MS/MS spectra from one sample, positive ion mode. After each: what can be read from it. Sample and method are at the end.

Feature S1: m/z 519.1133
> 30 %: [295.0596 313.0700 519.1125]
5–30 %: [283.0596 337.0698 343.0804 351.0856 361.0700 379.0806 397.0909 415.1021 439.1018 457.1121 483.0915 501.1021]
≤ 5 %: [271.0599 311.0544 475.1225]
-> The ion is C24H23O13+. (p = 1.00). Elutes at 281 s.

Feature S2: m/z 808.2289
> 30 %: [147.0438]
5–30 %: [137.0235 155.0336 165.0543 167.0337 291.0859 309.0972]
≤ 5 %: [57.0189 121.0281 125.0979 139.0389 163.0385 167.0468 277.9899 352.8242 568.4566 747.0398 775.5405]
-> C36H42NO20+; most likely C36H38O20 as [M+NH4]+. No structure assigned. (p = 0.93). Elutes at 278 s.

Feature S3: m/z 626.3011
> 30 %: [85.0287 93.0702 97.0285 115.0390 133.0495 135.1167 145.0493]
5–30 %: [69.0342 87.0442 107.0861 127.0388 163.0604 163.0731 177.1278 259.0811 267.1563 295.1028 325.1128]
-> C27H48NO15+; most likely C27H44O15 as [M+NH4]+. No structure assigned. Likely class: Prenol lipids. (p = 0.98). Elutes at 282 s.

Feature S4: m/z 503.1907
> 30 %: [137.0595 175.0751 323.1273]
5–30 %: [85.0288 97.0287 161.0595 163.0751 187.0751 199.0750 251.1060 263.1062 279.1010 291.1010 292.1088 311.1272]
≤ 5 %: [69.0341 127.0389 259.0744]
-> The ion is C26H31O10+. (p = 1.00). Elutes at 284 s.

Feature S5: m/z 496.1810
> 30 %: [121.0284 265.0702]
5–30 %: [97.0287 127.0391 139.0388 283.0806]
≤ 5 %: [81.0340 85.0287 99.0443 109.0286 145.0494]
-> C23H30NO11+; most likely C23H26O11 as [M+NH4]+. No structure assigned. (p = 0.97). Elutes at 291 s.

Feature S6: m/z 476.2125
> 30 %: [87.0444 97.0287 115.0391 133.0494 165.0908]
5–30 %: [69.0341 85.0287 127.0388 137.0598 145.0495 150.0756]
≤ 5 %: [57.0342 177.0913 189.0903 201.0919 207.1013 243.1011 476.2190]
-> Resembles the [M+NH4]+ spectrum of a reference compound (CC(C)=CCc1cc(OC2OC(COC3OCC(O)(CO)C3O)C(O)C(O)C2O)ccc1O, m/z 490.2283); the precursor differs by -CH2. Formula C21H30O11, [M+NH4]+. Probably one CH2 fewer (demethylated form or lower homolog); the site is not known. The scaffold is a hypothesis. Elutes at 290 s.

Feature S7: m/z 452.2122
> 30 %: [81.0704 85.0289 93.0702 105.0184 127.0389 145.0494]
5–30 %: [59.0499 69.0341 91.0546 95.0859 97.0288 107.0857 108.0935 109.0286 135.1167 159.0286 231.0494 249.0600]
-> C19H34NO11+; most likely C19H30O11 as [M+NH4]+. No structure assigned. (p = 0.99). Elutes at 290 s.

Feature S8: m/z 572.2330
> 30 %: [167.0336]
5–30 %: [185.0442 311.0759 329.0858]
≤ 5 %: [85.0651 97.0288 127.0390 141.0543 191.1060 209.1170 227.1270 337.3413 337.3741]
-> C26H38NO13+; most likely C26H34O13 as [M+NH4]+. No structure assigned. (p = 0.99). Elutes at 279 s.

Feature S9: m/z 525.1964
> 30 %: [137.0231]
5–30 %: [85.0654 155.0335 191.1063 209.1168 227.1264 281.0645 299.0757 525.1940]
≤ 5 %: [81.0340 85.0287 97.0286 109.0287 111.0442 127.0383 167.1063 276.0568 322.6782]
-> The ion is C25H33O12+. Likely class: Fatty Acyls. (p = 1.00). Elutes at 281 s.

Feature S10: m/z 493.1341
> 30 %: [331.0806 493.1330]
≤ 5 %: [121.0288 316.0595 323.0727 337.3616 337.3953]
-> The ion is C23H25O12+. Likely class: Flavonoids. (p = 0.94). Elutes at 285 s.

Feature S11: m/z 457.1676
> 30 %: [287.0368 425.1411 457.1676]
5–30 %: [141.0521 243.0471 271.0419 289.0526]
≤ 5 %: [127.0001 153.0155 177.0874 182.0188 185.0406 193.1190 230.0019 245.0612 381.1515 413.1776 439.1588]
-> C19H30NaO11+; most likely C19H30O11 as [M+Na]+. No structure assigned. (p = 0.99). Elutes at 286 s.

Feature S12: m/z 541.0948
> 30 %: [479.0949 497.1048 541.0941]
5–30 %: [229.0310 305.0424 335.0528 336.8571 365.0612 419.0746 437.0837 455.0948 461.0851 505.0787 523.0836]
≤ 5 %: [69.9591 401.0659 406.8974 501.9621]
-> C24H22NaO13+; most likely C24H22O13 as [M+Na]+. No structure assigned. (p = 0.98). Elutes at 289 s.
Ranked candidates for C24H22O13 [M+Na]+: 7% O=C(O)CC(=O)OCC1OC(c2c(O)cc3oc(-c4ccc(O)cc4)cc(=O)c3c2O)C(O)C(O)C1O (in silico); 5% O=C(O)CC(=O)OCC1OC(c2c(O)cc(O)c3c(=O)cc(-c4ccc(O)cc4)oc23)C(O)C(O)C1O; 88% none of these

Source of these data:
Organism: Plectranthus bipinnatus
MS platform: Orbitrap Fusion
Material: stem
Setting: botanical garden, adult live plants
Dataset: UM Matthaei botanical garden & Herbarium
Keywords: Plant peptides
